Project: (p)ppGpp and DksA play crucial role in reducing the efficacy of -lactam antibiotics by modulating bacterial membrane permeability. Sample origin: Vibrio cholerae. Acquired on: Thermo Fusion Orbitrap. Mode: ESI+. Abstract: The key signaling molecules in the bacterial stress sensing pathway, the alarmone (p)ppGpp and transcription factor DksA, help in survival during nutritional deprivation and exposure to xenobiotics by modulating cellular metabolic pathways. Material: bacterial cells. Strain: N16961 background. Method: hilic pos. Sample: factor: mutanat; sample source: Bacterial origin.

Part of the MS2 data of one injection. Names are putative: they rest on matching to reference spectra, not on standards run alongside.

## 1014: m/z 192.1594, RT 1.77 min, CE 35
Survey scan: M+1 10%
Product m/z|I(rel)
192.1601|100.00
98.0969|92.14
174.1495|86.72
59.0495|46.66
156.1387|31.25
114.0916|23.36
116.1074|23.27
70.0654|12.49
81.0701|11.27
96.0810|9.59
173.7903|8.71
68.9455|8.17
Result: C9H21NO3, seen as [M+H]+. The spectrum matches Triisopropanolamine, CC(O)CN(CC(C)O)CC(C)O (MSI level 2). Stereochemistry is not determined.
Fragment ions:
  192.1601 precursor
  174.1495 C9H20NO2+ (loss of H2O)
  156.1387 C9H18NO+ (loss of 2 H2O)
  116.1074 C6H14NO+ (loss of C3H8O2)
  114.0916 C6H12NO+ (loss of C3H10O2)
  98.0969 C6H12N+ (loss of C3H10O3)
  96.0810 C6H10N+ (loss of C3H12O3)
  81.0701 C6H9+
  59.0495 C3H7O+

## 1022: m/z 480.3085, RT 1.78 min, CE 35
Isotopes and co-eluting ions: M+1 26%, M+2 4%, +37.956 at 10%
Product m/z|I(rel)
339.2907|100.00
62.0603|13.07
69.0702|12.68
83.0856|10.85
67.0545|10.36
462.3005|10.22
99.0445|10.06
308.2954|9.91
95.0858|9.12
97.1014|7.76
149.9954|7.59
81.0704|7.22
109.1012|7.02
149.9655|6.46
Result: [M+H]+ of LPE 18:1, C23H46NO7P (rule-based lipid annotation). Double-bond position and branching are not determined.
Fragment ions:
  462.3005 C23H45NO6P+ (loss of H2O)
  339.2907 C21H39O3+
  308.2954 C20H38NO+
  149.9954 C3H5NO4P+
  109.1012 C8H13+
  99.0445 C5H7O2+
  97.1014 C7H13+
  95.0858 C7H11+
  83.0856 C6H11+
  81.0704 C6H9+
  69.0702 C5H9+
  67.0545 C5H7+
  62.0603 C2H8NO+

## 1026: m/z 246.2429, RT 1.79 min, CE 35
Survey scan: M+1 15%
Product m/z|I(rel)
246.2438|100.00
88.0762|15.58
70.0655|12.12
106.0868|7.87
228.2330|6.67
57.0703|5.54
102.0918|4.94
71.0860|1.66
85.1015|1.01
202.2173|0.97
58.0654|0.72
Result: Composition C14H32NO2+; not identified further. (p = 1.00).
Fragment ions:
  246.2438 precursor
  228.2330 C14H30NO+ (loss of H2O)
  202.2173 C12H28NO+ (loss of C2H4O)
  85.1015 C6H13+
  71.0860 C5H11+
  57.0703 C4H9+

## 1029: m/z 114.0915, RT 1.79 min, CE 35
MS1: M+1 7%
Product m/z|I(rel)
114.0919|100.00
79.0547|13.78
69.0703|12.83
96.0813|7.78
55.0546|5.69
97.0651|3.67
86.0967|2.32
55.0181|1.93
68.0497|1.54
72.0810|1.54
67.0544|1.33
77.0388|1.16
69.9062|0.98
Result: Composition C6H12NO+; not identified further. (p = 1.00).
Fragment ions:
  114.0919 precursor
  97.0651 C6H9O+ (loss of NH3)
  96.0813 C6H10N+ (loss of H2O)
  86.0967 C5H12N+ (loss of CO)
  79.0547 C6H7+ (loss of H2O + NH3)
  72.0810 C4H10N+ (loss of C2H2O)
  69.0703 C5H9+ (loss of CH3NO)
  68.0497 C4H6N+ (loss of C2H6O)
  67.0544 C5H7+ (loss of CH5NO)
  55.0546 C4H7+ (loss of C2H5NO)
  55.0181 C3H3O+ (loss of C3H9N)

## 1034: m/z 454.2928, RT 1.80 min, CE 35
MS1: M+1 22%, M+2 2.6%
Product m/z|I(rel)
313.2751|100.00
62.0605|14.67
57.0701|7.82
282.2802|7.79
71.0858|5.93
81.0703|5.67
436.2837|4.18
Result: [M+H]+ of LPE 16:0, C21H44NO7P (rule-based lipid annotation). The spectrum gives chain length, not branching or attachment site.
Fragment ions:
  436.2837 C21H43NO6P+ (loss of H2O)
  313.2751 C19H37O3+
  282.2802 C18H36NO+
  81.0703 C6H9+
  71.0858 C5H11+
  62.0605 C2H8NO+
  57.0701 C4H9+

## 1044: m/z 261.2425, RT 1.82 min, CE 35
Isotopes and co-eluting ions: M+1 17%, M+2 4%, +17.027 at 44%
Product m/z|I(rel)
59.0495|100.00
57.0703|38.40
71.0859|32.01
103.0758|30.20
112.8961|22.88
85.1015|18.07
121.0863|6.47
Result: Ion C15H33O3+, likely [M+H]+ of C15H32O3; structure open. (p = 0.97).
Chance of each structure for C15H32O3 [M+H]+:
  45% 1-[2-(2-methoxyethoxy)ethoxy]decane, CCCCCCCCCCOCCOCCOC
  55% other
Fragment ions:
  121.0863 C5H13O3+
  103.0758 C5H11O2+
  85.1015 C6H13+
  71.0859 C5H11+
  59.0495 C3H7O+
  57.0703 C4H9+

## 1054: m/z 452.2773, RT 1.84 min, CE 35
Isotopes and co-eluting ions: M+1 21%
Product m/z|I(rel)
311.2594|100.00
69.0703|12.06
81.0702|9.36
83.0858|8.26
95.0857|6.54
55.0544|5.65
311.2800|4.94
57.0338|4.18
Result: Lipid: LPE 16:1 (C21H42NO7P, [M+H]+).
Fragment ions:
  311.2594 C19H35O3+
  95.0857 C7H11+
  83.0858 C6H11+
  81.0702 C6H9+
  69.0703 C5H9+
  57.0338 C3H5O+
  55.0544 C4H7+

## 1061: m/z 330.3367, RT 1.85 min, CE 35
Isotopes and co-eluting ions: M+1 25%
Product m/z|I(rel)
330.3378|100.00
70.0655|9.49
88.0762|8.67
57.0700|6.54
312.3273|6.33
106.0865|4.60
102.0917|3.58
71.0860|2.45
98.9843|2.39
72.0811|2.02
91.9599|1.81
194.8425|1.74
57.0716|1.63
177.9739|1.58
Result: Composition C20H44NO2+; not identified further. (p = 1.00).
Fragment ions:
  330.3378 precursor
  312.3273 C20H42NO+ (loss of H2O)
  71.0860 C5H11+
  57.0700 C4H9+

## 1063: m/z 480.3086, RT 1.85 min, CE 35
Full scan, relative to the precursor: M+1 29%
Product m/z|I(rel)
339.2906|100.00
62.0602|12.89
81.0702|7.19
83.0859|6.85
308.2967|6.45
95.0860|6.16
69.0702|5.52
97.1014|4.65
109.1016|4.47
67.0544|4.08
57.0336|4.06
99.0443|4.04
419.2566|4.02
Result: LPE 18:1, C23H46NO7P, [M+H]+; lysophosphatidylethanolamine by its class-specific fragments.
Fragment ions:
  419.2566 C21H40O6P+ (loss of C2H7NO)
  339.2906 C21H39O3+
  308.2967 C20H38NO+
  109.1016 C8H13+
  99.0443 C5H7O2+
  97.1014 C7H13+
  95.0860 C7H11+
  83.0859 C6H11+
  81.0702 C6H9+
  69.0702 C5H9+
  67.0544 C5H7+
  62.0602 C2H8NO+
  57.0336 C3H5O+

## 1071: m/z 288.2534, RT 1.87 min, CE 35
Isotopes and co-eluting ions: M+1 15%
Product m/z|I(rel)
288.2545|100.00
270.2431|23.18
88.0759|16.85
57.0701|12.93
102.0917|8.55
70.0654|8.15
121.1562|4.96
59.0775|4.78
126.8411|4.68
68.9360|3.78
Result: Composition C16H34NO3+; not identified further. (p = 1.00).
Fragment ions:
  288.2545 precursor
  270.2431 C16H32NO2+ (loss of H2O)
  102.0917 C5H12NO+
  88.0759 C4H10NO+
  70.0654 C4H8N+
  57.0701 C4H9+

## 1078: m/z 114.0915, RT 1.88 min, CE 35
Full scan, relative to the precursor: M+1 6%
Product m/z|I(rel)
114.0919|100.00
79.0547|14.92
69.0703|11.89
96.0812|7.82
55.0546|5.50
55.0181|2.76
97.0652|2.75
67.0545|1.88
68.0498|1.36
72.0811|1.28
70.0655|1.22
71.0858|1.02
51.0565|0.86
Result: Composition C6H12NO+; not identified further. (p = 1.00).
Fragment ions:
  114.0919 precursor
  97.0652 C6H9O+ (loss of NH3)
  96.0812 C6H10N+ (loss of H2O)
  79.0547 C6H7+ (loss of H2O + NH3)
  72.0811 C4H10N+ (loss of C2H2O)
  71.0858 C5H11+ (loss of HNCO)
  70.0655 C4H8N+ (loss of C2H4O)
  69.0703 C5H9+ (loss of CH3NO)
  68.0498 C4H6N+ (loss of C2H6O)
  67.0545 C5H7+ (loss of CH5NO)
  55.0546 C4H7+ (loss of C2H5NO)
  55.0181 C3H3O+ (loss of C3H9N)

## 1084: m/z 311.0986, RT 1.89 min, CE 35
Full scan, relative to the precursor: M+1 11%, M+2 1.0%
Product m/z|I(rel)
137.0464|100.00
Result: Ion C12H15N4O6+, likely [M+H]+ of C12H14N4O6; structure open. Likely class: Purine nucleosides. (p = 1.00).
Chance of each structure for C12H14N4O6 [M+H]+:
  28% CC(=O)OCC1OC(n2cnc3c(=O)[nH]cnc32)C(O)C1O
  72% other
Fragment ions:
  137.0464 C5H5N4O+

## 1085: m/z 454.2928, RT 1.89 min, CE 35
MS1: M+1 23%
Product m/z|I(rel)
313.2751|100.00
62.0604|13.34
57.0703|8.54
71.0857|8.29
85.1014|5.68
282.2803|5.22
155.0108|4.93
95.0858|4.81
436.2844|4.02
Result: Fragments are those of a lysophosphatidylethanolamine. Mass fits LPE 16:0, C21H44NO7P, as [M+H]+. The spectrum gives chain length, not branching or attachment site.
Fragment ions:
  436.2844 C21H43NO6P+ (loss of H2O)
  313.2751 C19H37O3+
  282.2803 C18H36NO+
  155.0108 C3H8O5P+
  95.0858 C7H11+
  85.1014 C6H13+
  71.0857 C5H11+
  62.0604 C2H8NO+
  57.0703 C4H9+

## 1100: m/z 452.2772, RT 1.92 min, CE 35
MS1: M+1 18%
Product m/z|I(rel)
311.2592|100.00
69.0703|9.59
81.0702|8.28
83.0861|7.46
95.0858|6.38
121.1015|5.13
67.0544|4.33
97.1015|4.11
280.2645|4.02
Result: Level 3: LPE 16:1 | C21H42NO7P | [M+H]+. Double-bond position and branching are not determined.
Fragment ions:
  311.2592 C19H35O3+
  280.2645 C18H34NO+
  121.1015 C9H13+
  97.1015 C7H13+
  95.0858 C7H11+
  83.0861 C6H11+
  81.0702 C6H9+
  69.0703 C5H9+
  67.0544 C5H7+

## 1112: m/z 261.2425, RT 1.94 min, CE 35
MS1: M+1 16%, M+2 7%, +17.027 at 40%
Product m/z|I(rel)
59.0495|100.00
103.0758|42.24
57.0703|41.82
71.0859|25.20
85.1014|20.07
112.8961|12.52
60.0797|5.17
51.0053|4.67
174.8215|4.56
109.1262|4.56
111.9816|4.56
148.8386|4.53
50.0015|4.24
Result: Ion C15H33O3+, likely [M+H]+ of C15H32O3; structure open. (p = 0.97).
Chance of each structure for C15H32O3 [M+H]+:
  45% 1-[2-(2-methoxyethoxy)ethoxy]decane, CCCCCCCCCCOCCOCCOC
  55% other
Fragment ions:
  103.0758 C5H11O2+
  85.1014 C6H13+
  71.0859 C5H11+
  59.0495 C3H7O+
  57.0703 C4H9+

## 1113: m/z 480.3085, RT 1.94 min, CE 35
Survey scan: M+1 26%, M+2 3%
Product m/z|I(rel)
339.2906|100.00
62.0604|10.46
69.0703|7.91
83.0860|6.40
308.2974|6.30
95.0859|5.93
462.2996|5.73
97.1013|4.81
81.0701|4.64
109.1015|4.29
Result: lysophosphatidylethanolamine; LPE 18:1; C23H46NO7P; [M+H]+. Double-bond position and branching are not determined.
Fragment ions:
  462.2996 C23H45NO6P+ (loss of H2O)
  339.2906 C21H39O3+
  109.1015 C8H13+
  97.1013 C7H13+
  95.0859 C7H11+
  83.0860 C6H11+
  81.0701 C6H9+
  69.0703 C5H9+
  62.0604 C2H8NO+

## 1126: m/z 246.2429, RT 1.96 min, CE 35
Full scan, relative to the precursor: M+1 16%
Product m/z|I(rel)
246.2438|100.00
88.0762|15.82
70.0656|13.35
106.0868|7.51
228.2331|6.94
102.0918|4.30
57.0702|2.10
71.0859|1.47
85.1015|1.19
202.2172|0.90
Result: Composition C14H32NO2+; not identified further. (p = 1.00).
Fragment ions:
  246.2438 precursor
  228.2331 C14H30NO+ (loss of H2O)
  202.2172 C12H28NO+ (loss of C2H4O)
  85.1015 C6H13+
  71.0859 C5H11+
  57.0702 C4H9+

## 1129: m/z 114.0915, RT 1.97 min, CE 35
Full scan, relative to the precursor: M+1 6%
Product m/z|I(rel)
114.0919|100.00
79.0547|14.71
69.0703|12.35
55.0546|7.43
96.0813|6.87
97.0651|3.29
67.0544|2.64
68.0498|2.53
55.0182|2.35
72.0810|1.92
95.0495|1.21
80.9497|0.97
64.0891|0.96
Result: Composition C6H12NO+; not identified further. (p = 1.00).
Fragment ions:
  114.0919 precursor
  97.0651 C6H9O+ (loss of NH3)
  96.0813 C6H10N+ (loss of H2O)
  79.0547 C6H7+ (loss of H2O + NH3)
  72.0810 C4H10N+ (loss of C2H2O)
  69.0703 C5H9+ (loss of CH3NO)
  68.0498 C4H6N+ (loss of C2H6O)
  67.0544 C5H7+ (loss of CH5NO)
  55.0546 C4H7+ (loss of C2H5NO)
  55.0182 C3H3O+ (loss of C3H9N)

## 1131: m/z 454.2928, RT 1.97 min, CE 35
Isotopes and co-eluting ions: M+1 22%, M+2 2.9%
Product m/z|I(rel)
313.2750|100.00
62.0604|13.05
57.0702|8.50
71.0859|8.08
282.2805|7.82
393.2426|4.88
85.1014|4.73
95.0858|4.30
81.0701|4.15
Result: Fragments are those of a lysophosphatidylethanolamine. Mass fits LPE 16:0, C21H44NO7P, as [M+H]+.
Fragment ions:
  393.2426 C19H38O6P+ (loss of C2H7NO)
  313.2750 C19H37O3+
  282.2805 C18H36NO+
  95.0858 C7H11+
  85.1014 C6H13+
  81.0701 C6H9+
  71.0859 C5H11+
  62.0604 C2H8NO+
  57.0702 C4H9+

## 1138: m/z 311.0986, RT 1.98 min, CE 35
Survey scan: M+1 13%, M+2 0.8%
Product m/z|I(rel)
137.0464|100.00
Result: Ion C12H15N4O6+, likely [M+H]+ of C12H14N4O6; structure open. (p = 1.00).
Chance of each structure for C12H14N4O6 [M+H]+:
  28% CC(=O)OCC1OC(n2cnc3c(=O)[nH]cnc32)C(O)C1O
  72% other
Fragment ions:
  137.0464 C5H5N4O+

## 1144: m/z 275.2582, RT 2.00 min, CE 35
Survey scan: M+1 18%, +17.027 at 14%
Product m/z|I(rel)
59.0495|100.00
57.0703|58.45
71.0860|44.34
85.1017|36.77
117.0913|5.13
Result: Ion C16H35O3+, likely [M+H]+ of C16H34O3; structure open. (p = 0.99).
Chance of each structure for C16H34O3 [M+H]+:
  11% 1-(1-decoxypropan-2-yloxy)propan-2-ol, CCCCCCCCCCOCC(C)OCC(C)O
  8% CC(C)CCCC(C)CCOCC(C)OCC(C)O (in silico)
  81% other
Fragment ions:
  117.0913 C6H13O2+
  85.1017 C6H13+
  71.0860 C5H11+
  59.0495 C3H7O+
  57.0703 C4H9+

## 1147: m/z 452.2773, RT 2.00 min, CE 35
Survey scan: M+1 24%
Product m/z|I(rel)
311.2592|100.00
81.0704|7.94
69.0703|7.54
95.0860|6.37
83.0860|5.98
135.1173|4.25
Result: Level 3: LPE 16:1 | C21H42NO7P | [M+H]+.
Fragment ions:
  311.2592 C19H35O3+
  135.1173 C10H15+
  95.0860 C7H11+
  83.0860 C6H11+
  81.0704 C6H9+
  69.0703 C5H9+

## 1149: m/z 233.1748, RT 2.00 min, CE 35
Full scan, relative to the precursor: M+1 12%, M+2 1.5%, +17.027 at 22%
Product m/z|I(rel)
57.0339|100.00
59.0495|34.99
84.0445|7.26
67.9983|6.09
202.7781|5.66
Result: Composition C12H25O4+; not identified further. (p = 0.97).
Chance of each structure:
  7% CC=COC(C)COCC(C)OCC(C)O as [M+H]+ (in silico)
  5% Tetrapropylene glycol, CC(O)COC(C)COC(C)COC(C)CO as [M+H-H2O]+
  4% CC=COCC(C)OCC(C)OCC(C)O as [M+H]+
  3% 3-[3-(3-prop-2-enoxypropoxy)propoxy]propan-1-ol, C=CCOCCCOCCCOCCCO as [M+H]+
  81% other
Fragment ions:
  59.0495 C3H7O+
  57.0339 C3H5O+

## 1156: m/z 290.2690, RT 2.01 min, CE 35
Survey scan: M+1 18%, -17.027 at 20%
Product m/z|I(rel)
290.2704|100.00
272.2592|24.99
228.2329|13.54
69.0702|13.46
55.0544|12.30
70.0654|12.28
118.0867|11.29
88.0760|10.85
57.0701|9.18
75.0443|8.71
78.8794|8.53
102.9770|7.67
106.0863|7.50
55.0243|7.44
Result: Ion C16H36NO3+, likely [M+H]+ of C16H35NO3; structure open. (p = 0.90).
Chance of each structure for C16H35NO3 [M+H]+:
  14% 1-[bis(2-hydroxyethyl)amino]dodecan-2-ol, CCCCCCCCCCC(O)CN(CCO)CCO
  86% other
Fragment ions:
  290.2704 precursor
  272.2592 C16H34NO2+ (loss of H2O)
  228.2329 C14H30NO+ (loss of C2H6O2)
  118.0867 C5H12NO2+
  106.0863 C4H12NO2+
  88.0760 C4H10NO+
  75.0443 C3H7O2+
  70.0654 C4H8N+
  69.0702 C5H9+
  57.0701 C4H9+
  55.0544 C4H7+

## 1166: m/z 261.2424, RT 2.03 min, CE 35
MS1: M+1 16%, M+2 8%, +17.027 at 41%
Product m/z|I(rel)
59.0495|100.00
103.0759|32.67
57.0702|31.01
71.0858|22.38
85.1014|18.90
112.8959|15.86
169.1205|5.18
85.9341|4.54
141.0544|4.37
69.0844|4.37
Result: Ion C15H33O3+, likely [M+H]+ of C15H32O3; structure open. (p = 0.97).
Chance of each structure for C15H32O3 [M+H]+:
  45% 1-[2-(2-methoxyethoxy)ethoxy]decane, CCCCCCCCCCOCCOCCOC
  55% other
Fragment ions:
  103.0759 C5H11O2+
  85.1014 C6H13+
  71.0858 C5H11+
  59.0495 C3H7O+
  57.0702 C4H9+

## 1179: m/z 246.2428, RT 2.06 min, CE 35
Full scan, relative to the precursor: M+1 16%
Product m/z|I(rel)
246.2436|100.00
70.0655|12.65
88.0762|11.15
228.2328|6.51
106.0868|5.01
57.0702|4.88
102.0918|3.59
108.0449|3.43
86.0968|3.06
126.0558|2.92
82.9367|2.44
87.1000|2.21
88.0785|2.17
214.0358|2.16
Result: Composition C14H32NO2+; not identified further. (p = 1.00).
Fragment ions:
  246.2436 precursor
  228.2328 C14H30NO+ (loss of H2O)
  57.0702 C4H9+

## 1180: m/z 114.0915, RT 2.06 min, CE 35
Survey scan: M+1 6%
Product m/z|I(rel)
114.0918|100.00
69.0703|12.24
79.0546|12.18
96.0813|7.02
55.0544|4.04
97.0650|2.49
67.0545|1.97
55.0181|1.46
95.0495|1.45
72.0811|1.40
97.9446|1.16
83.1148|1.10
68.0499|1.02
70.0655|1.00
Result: Composition C6H12NO+; not identified further. (p = 1.00).
Fragment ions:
  114.0918 precursor
  97.0650 C6H9O+ (loss of NH3)
  96.0813 C6H10N+ (loss of H2O)
  79.0546 C6H7+ (loss of H2O + NH3)
  72.0811 C4H10N+ (loss of C2H2O)
  70.0655 C4H8N+ (loss of C2H4O)
  69.0703 C5H9+ (loss of CH3NO)
  68.0499 C4H6N+ (loss of C2H6O)
  67.0545 C5H7+ (loss of CH5NO)
  55.0544 C4H7+ (loss of C2H5NO)
  55.0181 C3H3O+ (loss of C3H9N)

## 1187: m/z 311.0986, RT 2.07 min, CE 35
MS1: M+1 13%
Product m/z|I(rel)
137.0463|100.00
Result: Best ion formula, uncertain: C12H15N4O6+. (p = 0.83).
Fragment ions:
  137.0463 C5H5N4O+

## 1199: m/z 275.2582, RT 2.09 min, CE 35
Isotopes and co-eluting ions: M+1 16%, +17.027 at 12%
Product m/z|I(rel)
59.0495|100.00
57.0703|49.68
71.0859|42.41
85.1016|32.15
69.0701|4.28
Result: Ion C16H35O3+, likely [M+H]+ of C16H34O3; structure open. (p = 0.99).
Chance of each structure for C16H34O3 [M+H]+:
  11% 1-(1-decoxypropan-2-yloxy)propan-2-ol, CCCCCCCCCCOCC(C)OCC(C)O
  8% CC(C)CCCC(C)CCOCC(C)OCC(C)O (in silico)
  81% other
Fragment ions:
  85.1016 C6H13+
  71.0859 C5H11+
  69.0701 C5H9+
  59.0495 C3H7O+
  57.0703 C4H9+

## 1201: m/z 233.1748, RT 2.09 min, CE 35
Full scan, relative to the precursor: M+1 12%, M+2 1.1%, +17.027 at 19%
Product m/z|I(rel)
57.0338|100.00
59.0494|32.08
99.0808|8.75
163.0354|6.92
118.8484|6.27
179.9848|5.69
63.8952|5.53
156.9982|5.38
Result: Composition C12H25O4+; not identified further. (p = 0.99).
Chance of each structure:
  15% C=CCOCC(C)OCC(C)OCC(C)O as [M+H]+
  5% Tetrapropylene glycol, CC(O)COC(C)COC(C)COC(C)CO as [M+H-H2O]+
  80% other
Fragment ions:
  99.0808 C6H11O+
  59.0494 C3H7O+
  57.0338 C3H5O+

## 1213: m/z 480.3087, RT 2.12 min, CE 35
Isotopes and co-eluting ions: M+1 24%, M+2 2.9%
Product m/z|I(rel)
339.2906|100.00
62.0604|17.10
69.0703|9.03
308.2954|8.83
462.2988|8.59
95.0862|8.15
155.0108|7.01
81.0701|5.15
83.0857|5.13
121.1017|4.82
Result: Lipid: LPE 18:1 (C23H46NO7P, [M+H]+).
Fragment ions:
  462.2988 C23H45NO6P+ (loss of H2O)
  339.2906 C21H39O3+
  308.2954 C20H38NO+
  155.0108 C3H8O5P+
  121.1017 C9H13+
  95.0862 C7H11+
  83.0857 C6H11+
  81.0701 C6H9+
  69.0703 C5H9+
  62.0604 C2H8NO+

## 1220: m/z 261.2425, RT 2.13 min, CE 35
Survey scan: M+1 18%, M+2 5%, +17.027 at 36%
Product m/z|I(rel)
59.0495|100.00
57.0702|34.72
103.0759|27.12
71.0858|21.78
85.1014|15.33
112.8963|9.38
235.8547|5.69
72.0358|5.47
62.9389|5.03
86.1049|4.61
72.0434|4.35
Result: Ion C15H33O3+, likely [M+H]+ of C15H32O3; structure open. (p = 0.97).
Chance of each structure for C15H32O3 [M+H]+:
  45% 1-[2-(2-methoxyethoxy)ethoxy]decane, CCCCCCCCCCOCCOCCOC
  55% other
Fragment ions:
  103.0759 C5H11O2+
  85.1014 C6H13+
  71.0858 C5H11+
  59.0495 C3H7O+
  57.0702 C4H9+

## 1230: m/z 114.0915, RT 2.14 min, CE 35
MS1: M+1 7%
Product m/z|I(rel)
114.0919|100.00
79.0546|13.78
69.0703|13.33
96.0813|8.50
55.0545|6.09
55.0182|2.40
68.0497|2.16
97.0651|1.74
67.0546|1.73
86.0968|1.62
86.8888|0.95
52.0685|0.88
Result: Composition C6H12NO+; not identified further. (p = 1.00).
Fragment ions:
  114.0919 precursor
  97.0651 C6H9O+ (loss of NH3)
  96.0813 C6H10N+ (loss of H2O)
  86.0968 C5H12N+ (loss of CO)
  79.0546 C6H7+ (loss of H2O + NH3)
  69.0703 C5H9+ (loss of CH3NO)
  68.0497 C4H6N+ (loss of C2H6O)
  67.0546 C5H7+ (loss of CH5NO)
  55.0545 C4H7+ (loss of C2H5NO)
  55.0182 C3H3O+ (loss of C3H9N)
